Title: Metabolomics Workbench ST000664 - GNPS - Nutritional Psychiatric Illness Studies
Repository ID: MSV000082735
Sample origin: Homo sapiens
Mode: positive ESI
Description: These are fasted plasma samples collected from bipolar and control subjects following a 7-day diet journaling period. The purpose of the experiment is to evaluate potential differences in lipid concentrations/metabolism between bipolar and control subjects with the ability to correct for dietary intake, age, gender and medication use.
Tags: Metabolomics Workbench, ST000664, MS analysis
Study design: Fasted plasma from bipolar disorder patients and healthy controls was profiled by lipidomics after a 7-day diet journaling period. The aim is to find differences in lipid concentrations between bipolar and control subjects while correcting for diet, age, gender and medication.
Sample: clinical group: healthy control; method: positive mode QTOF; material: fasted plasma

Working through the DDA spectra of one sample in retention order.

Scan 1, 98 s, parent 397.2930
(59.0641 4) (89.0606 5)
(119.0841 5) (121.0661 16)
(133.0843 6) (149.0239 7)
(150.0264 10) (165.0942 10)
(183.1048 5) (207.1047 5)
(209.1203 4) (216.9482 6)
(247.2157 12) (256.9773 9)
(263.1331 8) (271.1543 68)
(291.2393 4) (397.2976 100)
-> Ion formula C23H41O5+; adduct and structure open. Another ion of the same compound would help confirm this. Confidence 0.96.
Peak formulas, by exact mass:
- 121.0661 = C8H9O+
- 149.0239 = C8H5O3+
- 271.1543 = C14H23O5+
- 397.2976 = C23H41O5+ (precursor)

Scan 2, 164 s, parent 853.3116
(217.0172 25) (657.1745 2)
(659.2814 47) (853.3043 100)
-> No confident match or formula.

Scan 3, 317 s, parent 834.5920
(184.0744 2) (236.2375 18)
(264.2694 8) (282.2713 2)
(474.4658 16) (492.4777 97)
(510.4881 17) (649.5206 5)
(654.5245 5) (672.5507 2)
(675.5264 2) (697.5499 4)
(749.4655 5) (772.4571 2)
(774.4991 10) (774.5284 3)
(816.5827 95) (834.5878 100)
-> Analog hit: Hex2Cer 38:1;O2 | [M+H]+ | delta -84.0939 | -C6H12. 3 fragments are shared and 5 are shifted. Ion C44H84NO13+, neutral C44H83NO13. Suggests C6H12 fewer (shorter chain). The formula is firmer than the structure.
Peak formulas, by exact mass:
- 236.2375 = C16H30N+
- 264.2694 = C18H34N+
- 834.5878 = C44H84NO13+ (precursor)

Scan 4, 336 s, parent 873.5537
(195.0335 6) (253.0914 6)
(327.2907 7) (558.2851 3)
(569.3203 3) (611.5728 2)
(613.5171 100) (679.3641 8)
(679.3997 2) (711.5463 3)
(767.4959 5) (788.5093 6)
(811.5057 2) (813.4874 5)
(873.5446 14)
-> Lipid PI 37:4 (C46H81O13P, [M+H]+); chains and positions are not fixed. Confidence 0.94.
Peak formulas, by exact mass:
- 253.0914 = C9H17O8+
- 327.2907 = C20H39O3+
- 613.5171 = C40H69O4+
- 873.5446 = C46H82O13P+ (precursor)

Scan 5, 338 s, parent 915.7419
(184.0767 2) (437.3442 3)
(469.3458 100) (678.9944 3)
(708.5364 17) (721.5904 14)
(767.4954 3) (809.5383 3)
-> Ion formula C58H100NaO6+; adduct and structure open. Another ion of the same compound would help confirm this. Confidence 0.91.
